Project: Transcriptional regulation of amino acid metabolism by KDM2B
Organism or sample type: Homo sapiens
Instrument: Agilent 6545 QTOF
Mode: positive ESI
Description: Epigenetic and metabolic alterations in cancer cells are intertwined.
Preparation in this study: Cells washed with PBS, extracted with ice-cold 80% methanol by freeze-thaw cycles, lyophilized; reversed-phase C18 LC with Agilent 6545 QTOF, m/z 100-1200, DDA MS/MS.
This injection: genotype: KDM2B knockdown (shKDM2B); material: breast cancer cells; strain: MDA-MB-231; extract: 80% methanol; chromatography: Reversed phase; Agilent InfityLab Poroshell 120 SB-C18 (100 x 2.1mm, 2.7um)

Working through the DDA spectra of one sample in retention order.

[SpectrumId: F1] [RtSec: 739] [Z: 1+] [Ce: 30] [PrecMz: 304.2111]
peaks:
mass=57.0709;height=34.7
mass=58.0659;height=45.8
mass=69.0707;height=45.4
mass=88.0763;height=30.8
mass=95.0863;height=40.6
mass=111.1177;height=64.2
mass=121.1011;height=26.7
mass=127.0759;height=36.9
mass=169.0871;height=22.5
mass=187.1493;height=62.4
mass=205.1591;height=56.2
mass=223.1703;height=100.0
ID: Composition C15H30NO5+; not identified further.
Annotated peaks: m/z 57.0709 C4H9+; m/z 69.0707 C5H9+; m/z 95.0863 C7H11+; m/z 111.1177 C8H15+; m/z 121.1011 C9H13+; m/z 127.0759 C7H11O2+; m/z 187.1493 C14H19+; m/z 205.1591 C14H21O+ loss of CH9NO4; m/z 223.1703 C14H23O2+ loss of CH7NO3

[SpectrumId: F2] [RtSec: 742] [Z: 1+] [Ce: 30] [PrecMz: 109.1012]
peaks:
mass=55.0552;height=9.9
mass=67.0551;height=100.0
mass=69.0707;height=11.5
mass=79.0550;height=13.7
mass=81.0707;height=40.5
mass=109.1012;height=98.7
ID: Composition C8H13+; not identified further.
Annotated peaks: m/z 55.0552 C4H7+ loss of C4H6; m/z 67.0551 C5H7+ loss of C3H6; m/z 69.0707 C5H9+ loss of C3H4; m/z 79.0550 C6H7+ loss of C2H6; m/z 81.0707 C6H9+ loss of C2H4; m/z 109.1012 C8H13+ (precursor)

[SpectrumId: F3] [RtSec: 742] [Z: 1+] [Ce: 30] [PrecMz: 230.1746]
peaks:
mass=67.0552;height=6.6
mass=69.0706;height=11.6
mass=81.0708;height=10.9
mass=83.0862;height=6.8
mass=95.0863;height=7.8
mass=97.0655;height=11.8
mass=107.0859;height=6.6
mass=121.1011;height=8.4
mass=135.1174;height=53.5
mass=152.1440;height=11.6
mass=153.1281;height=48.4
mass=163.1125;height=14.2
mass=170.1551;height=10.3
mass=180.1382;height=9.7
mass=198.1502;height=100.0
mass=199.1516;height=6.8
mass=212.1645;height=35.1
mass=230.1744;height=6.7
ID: Composition C12H24NO3+; not identified further.
Annotated peaks: m/z 67.0552 C5H7+; m/z 69.0706 C5H9+; m/z 81.0708 C6H9+; m/z 83.0862 C6H11+; m/z 95.0863 C7H11+; m/z 97.0655 C6H9O+; m/z 107.0859 C8H11+; m/z 121.1011 C9H13+; m/z 135.1174 C10H15+ loss of C2H9NO3; m/z 152.1440 C10H18N+ loss of C2H6O3; m/z 153.1281 C10H17O+ loss of C2H7NO2; m/z 163.1125 C11H15O+ loss of CH9NO2; m/z 170.1551 C10H20NO+ loss of C2H4O2; m/z 180.1382 C11H18NO+ loss of CH6O2; m/z 198.1502 C11H20NO2+ loss of CH4O; m/z 212.1645 C12H22NO2+ loss of H2O; m/z 230.1744 C12H24NO3+ (precursor)

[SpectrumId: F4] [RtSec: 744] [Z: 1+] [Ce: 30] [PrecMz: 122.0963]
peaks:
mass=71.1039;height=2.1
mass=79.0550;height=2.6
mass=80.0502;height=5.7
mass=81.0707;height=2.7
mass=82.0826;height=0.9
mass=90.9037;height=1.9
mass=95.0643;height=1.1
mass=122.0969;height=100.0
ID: Composition C8H12N+; not identified further.
Annotated peaks: m/z 79.0550 C6H7+ loss of C2H5N; m/z 80.0502 C5H6N+ loss of C3H6; m/z 81.0707 C6H9+ loss of C2H3N; m/z 122.0969 C8H12N+ (precursor)

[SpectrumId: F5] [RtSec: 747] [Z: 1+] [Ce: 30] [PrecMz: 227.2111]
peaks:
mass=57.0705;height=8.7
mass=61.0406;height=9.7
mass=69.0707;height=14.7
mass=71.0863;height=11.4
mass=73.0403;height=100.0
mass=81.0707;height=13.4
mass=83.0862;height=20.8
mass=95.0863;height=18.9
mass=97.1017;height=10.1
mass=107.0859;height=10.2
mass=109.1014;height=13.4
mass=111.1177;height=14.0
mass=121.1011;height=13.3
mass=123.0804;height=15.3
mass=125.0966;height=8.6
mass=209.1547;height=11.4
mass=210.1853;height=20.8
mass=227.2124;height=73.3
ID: Ion C13H27N2O+, likely [M+H]+ of C13H26N2O; structure open.
Annotated peaks: m/z 57.0705 C4H9+; m/z 69.0707 C5H9+; m/z 71.0863 C5H11+; m/z 73.0403 C2H5N2O+; m/z 81.0707 C6H9+; m/z 83.0862 C6H11+; m/z 95.0863 C7H11+; m/z 97.1017 C7H13+; m/z 107.0859 C8H11+; m/z 109.1014 C8H13+; m/z 111.1177 C8H15+; m/z 121.1011 C9H13+; m/z 123.0804 C8H11O+; m/z 125.0966 C8H13O+; m/z 210.1853 C13H24NO+ loss of NH3; m/z 227.2124 C13H27N2O+ (precursor)

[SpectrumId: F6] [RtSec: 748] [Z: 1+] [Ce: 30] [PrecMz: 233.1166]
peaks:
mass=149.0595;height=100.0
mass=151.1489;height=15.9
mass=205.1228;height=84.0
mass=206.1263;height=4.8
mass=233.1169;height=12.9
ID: Composition C14H17O3+; not identified further. Likely class: Organooxygen compounds.
Annotated peaks: m/z 149.0595 C9H9O2+ loss of C5H8O; m/z 205.1228 C13H17O2+ loss of CO; m/z 233.1169 C14H17O3+ (precursor)

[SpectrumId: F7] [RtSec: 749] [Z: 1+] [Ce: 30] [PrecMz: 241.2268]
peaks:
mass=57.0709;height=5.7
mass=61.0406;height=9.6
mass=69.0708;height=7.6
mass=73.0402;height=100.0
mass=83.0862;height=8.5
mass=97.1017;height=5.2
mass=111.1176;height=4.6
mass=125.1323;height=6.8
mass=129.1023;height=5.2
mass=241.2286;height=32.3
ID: Ion C14H29N2O+, likely [M+H]+ of C14H28N2O; structure open.
Annotated peaks: m/z 57.0709 C4H9+; m/z 69.0708 C5H9+; m/z 73.0402 C2H5N2O+; m/z 83.0862 C6H11+; m/z 97.1017 C7H13+; m/z 111.1176 C8H15+; m/z 125.1323 C9H17+; m/z 129.1023 C6H13N2O+; m/z 241.2286 C14H29N2O+ (precursor)
Ranked candidates for C14H28N2O [M+H]+: 4-undecylimidazolidin-2-one, CCCCCCCCCCCC1CNC(=O)N1 8%; 5,5-dipentyl-1,3-diazinan-2-one, CCCCCC1(CCCCC)CNC(=O)NC1 7%; 4,5,6-tri(propan-2-yl)-1,3-diazepan-2-one, CC(C)C1CNC(=O)NC(C(C)C)C1C(C)C 4%; CCCCCC1(CCCCC)CCNC(=O)N1 (in silico) 3%; not listed 78%

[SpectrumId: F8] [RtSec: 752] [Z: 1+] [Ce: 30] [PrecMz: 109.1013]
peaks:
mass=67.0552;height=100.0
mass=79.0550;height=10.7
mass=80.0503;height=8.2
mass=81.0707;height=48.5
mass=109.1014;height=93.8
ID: Composition C8H13+; not identified further.
Annotated peaks: m/z 67.0552 C5H7+ loss of C3H6; m/z 79.0550 C6H7+ loss of C2H6; m/z 81.0707 C6H9+ loss of C2H4; m/z 109.1014 C8H13+ (precursor)

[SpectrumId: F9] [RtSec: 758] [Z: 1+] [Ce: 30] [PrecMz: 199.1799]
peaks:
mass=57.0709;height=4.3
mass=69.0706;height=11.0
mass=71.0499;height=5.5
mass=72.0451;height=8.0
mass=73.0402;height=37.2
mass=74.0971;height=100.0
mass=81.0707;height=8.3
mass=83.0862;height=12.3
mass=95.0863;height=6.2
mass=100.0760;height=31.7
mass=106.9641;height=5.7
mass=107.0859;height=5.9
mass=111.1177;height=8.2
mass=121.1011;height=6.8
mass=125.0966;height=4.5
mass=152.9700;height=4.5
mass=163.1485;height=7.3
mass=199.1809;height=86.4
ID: Ion C11H23N2O+, likely [M+H]+ of C11H22N2O; structure open.
Annotated peaks: m/z 57.0709 C4H9+; m/z 69.0706 C5H9+; m/z 71.0499 C4H7O+; m/z 72.0451 C3H6NO+; m/z 73.0402 C2H5N2O+; m/z 74.0971 C4H12N+; m/z 81.0707 C6H9+; m/z 83.0862 C6H11+; m/z 95.0863 C7H11+; m/z 100.0760 C5H10NO+ loss of C6H13N; m/z 107.0859 C8H11+ loss of C3H12N2O; m/z 111.1177 C8H15+ loss of C3H8N2O; m/z 121.1011 C9H13+ loss of C2H10N2O; m/z 125.0966 C8H13O+ loss of C3H10N2; m/z 199.1809 C11H23N2O+ (precursor)
Ranked candidates for C11H22N2O [M+H]+: 3-cyclohexyl-1,1-diethylurea, CCN(CC)C(=O)NC1CCCCC1 10%; not listed 90%

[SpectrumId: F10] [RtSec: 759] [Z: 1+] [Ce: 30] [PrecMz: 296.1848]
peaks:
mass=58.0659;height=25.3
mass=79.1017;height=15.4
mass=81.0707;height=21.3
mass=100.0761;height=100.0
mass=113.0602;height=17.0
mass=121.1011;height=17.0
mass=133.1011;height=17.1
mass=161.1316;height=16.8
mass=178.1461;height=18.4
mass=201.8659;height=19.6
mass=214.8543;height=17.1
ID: Composition C16H26NO4+; not identified further.
Annotated peaks: m/z 58.0659 C3H8N+; m/z 81.0707 C6H9+; m/z 100.0761 C5H10NO+; m/z 113.0602 C6H9O2+; m/z 121.1011 C9H13+; m/z 133.1011 C10H13+

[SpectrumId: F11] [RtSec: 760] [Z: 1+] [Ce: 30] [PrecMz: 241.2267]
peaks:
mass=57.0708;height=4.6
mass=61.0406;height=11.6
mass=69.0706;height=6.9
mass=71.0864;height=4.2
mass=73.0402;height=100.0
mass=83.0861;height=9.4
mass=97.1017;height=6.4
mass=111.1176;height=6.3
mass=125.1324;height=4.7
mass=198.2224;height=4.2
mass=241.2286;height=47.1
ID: Ion C14H29N2O+, likely [M+H]+ of C14H28N2O; structure open.
Annotated peaks: m/z 57.0708 C4H9+; m/z 69.0706 C5H9+; m/z 71.0864 C5H11+; m/z 73.0402 C2H5N2O+; m/z 83.0861 C6H11+; m/z 97.1017 C7H13+; m/z 111.1176 C8H15+; m/z 125.1324 C9H17+; m/z 198.2224 C13H28N+ loss of HNCO; m/z 241.2286 C14H29N2O+ (precursor)
Ranked candidates for C14H28N2O [M+H]+: 4-undecylimidazolidin-2-one, CCCCCCCCCCCC1CNC(=O)N1 8%; 5,5-dipentyl-1,3-diazinan-2-one, CCCCCC1(CCCCC)CNC(=O)NC1 7%; 4,5,6-tri(propan-2-yl)-1,3-diazepan-2-one, CC(C)C1CNC(=O)NC(C(C)C)C1C(C)C 4%; CCCCCC1(CCCCC)CCNC(=O)N1 (in silico) 3%; not listed 78%

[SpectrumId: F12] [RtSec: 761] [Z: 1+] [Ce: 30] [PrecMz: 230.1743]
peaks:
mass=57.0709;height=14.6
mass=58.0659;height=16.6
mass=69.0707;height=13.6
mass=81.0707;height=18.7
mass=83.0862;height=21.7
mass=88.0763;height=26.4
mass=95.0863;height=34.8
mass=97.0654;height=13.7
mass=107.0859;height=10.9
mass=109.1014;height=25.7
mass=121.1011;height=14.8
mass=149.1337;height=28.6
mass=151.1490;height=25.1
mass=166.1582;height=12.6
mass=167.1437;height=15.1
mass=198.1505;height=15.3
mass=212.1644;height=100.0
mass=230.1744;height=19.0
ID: Composition C12H24NO3+; not identified further.
Annotated peaks: m/z 57.0709 C4H9+; m/z 69.0707 C5H9+; m/z 81.0707 C6H9+; m/z 83.0862 C6H11+; m/z 95.0863 C7H11+; m/z 97.0654 C6H9O+; m/z 107.0859 C8H11+; m/z 109.1014 C8H13+; m/z 121.1011 C9H13+; m/z 149.1337 C11H17+ loss of CH7NO3; m/z 151.1490 C11H19+ loss of CH5NO3; m/z 167.1437 C11H19O+ loss of CH5NO2; m/z 198.1505 C11H20NO2+ loss of CH4O; m/z 212.1644 C12H22NO2+ loss of H2O; m/z 230.1744 C12H24NO3+ (precursor)

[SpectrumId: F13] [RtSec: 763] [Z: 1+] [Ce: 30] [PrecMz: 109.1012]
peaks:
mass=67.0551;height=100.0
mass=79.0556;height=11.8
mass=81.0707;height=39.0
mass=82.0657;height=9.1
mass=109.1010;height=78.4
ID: Composition C8H13+; not identified further.
Annotated peaks: m/z 67.0551 C5H7+ loss of C3H6; m/z 81.0707 C6H9+ loss of C2H4; m/z 109.1010 C8H13+ (precursor)

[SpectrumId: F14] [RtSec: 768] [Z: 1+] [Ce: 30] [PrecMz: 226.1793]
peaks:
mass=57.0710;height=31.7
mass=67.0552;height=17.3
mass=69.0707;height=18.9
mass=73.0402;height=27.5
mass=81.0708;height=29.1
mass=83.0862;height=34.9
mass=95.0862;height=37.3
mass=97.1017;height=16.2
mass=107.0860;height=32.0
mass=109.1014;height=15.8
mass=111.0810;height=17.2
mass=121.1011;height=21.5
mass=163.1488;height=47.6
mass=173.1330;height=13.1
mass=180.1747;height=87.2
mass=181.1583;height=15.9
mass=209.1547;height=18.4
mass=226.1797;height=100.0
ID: Composition C13H24NO2+; not identified further.
Annotated peaks: m/z 57.0710 C4H9+; m/z 67.0552 C5H7+; m/z 69.0707 C5H9+; m/z 81.0708 C6H9+; m/z 83.0862 C6H11+; m/z 95.0862 C7H11+; m/z 97.1017 C7H13+; m/z 107.0860 C8H11+; m/z 109.1014 C8H13+; m/z 111.0810 C7H11O+; m/z 121.1011 C9H13+; m/z 163.1488 C12H19+ loss of CH5NO2; m/z 173.1330 C13H17+ loss of 2 H2O + NH3; m/z 180.1747 C12H22N+ loss of CH2O2; m/z 209.1547 C13H21O2+ loss of NH3; m/z 226.1797 C13H24NO2+ (precursor)

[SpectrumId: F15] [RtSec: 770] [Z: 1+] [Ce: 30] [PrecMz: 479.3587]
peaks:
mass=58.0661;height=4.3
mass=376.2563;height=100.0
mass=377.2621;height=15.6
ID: No annotation.

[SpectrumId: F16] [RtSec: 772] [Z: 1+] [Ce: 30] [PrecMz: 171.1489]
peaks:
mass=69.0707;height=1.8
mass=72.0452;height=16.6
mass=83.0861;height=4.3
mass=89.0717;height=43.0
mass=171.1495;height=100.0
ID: Composition C9H19N2O+; not identified further.
Annotated peaks: m/z 69.0707 C5H9+; m/z 72.0452 C3H6NO+ loss of C6H13N; m/z 83.0861 C6H11+ loss of C3H8N2O; m/z 89.0717 C3H9N2O+ loss of C6H10; m/z 171.1495 C9H19N2O+ (precursor)

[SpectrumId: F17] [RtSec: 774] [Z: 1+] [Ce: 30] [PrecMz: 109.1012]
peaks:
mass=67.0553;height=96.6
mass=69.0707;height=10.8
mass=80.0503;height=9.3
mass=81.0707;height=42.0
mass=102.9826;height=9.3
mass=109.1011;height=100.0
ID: Composition C8H13+; not identified further.
Annotated peaks: m/z 67.0553 C5H7+ loss of C3H6; m/z 69.0707 C5H9+ loss of C3H4; m/z 81.0707 C6H9+ loss of C2H4; m/z 109.1011 C8H13+ (precursor)

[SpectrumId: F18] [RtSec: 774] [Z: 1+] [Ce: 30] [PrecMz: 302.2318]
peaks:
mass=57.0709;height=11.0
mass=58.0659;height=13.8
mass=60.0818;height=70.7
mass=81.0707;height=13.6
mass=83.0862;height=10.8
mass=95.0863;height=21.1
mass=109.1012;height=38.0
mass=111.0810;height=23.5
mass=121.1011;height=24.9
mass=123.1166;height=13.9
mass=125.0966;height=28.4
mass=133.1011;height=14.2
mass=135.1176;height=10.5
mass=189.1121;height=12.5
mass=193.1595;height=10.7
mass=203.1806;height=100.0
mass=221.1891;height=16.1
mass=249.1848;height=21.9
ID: Composition C16H32NO4+; not identified further.
Annotated peaks: m/z 57.0709 C4H9+; m/z 81.0707 C6H9+; m/z 83.0862 C6H11+; m/z 95.0863 C7H11+; m/z 109.1012 C8H13+; m/z 111.0810 C7H11O+; m/z 121.1011 C9H13+; m/z 123.1166 C9H15+; m/z 125.0966 C8H13O+; m/z 133.1011 C10H13+; m/z 135.1176 C10H15+; m/z 189.1121 C9H17O4+; m/z 193.1595 C13H21O+; m/z 203.1806 C15H23+ loss of CH9NO4

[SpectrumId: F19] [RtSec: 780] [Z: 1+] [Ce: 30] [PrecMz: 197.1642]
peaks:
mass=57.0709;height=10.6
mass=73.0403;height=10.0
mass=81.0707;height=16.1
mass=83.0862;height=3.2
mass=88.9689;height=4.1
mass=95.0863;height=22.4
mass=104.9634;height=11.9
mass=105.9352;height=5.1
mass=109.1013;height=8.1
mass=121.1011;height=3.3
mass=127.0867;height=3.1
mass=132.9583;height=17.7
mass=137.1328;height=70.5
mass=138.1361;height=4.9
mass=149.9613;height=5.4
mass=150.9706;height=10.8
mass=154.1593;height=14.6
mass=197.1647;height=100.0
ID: Ion C11H21N2O+, likely [M+H]+ of C11H20N2O; structure open.
Annotated peaks: m/z 57.0709 C4H9+; m/z 73.0403 C2H5N2O+; m/z 81.0707 C6H9+; m/z 83.0862 C6H11+; m/z 95.0863 C7H11+; m/z 109.1013 C8H13+ loss of C3H8N2O; m/z 121.1011 C9H13+ loss of C2H8N2O; m/z 127.0867 C6H11N2O+ loss of C5H10; m/z 137.1328 C10H17+ loss of CH4N2O; m/z 154.1593 C10H20N+ loss of HNCO; m/z 197.1647 C11H21N2O+ (precursor)
Ranked candidates for C11H20N2O [M+H]+: CC(C)=CCCC(C)=CCNC(N)=O (in silico) 6%; 7,7,9-trimethyl-1-oxa-3-azaspiro[4.5]dec-2-en-2-amine, CC1CC(C)(C)CC2(CN=C(N)O2)C1 5%; not listed 89%

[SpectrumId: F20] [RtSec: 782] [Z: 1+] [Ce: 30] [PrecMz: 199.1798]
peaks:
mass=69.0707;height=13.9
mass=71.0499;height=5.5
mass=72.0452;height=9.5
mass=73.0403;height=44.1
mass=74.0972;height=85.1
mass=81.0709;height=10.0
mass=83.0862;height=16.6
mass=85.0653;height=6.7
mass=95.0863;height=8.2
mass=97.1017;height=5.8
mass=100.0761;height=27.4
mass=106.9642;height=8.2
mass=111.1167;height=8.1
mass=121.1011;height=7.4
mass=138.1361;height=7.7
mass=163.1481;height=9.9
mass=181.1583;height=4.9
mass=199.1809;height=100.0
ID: Ion C11H23N2O+, likely [M+H]+ of C11H22N2O; structure open.
Annotated peaks: m/z 69.0707 C5H9+; m/z 71.0499 C4H7O+; m/z 72.0452 C3H6NO+; m/z 73.0403 C2H5N2O+; m/z 74.0972 C4H12N+; m/z 81.0709 C6H9+; m/z 83.0862 C6H11+; m/z 85.0653 C5H9O+; m/z 95.0863 C7H11+; m/z 97.1017 C7H13+; m/z 100.0761 C5H10NO+ loss of C6H13N; m/z 111.1167 C8H15+ loss of C3H8N2O; m/z 121.1011 C9H13+ loss of C2H10N2O; m/z 199.1809 C11H23N2O+ (precursor)
Ranked candidates for C11H22N2O [M+H]+: 3-cyclohexyl-1,1-diethylurea, CCN(CC)C(=O)NC1CCCCC1 10%; not listed 90%
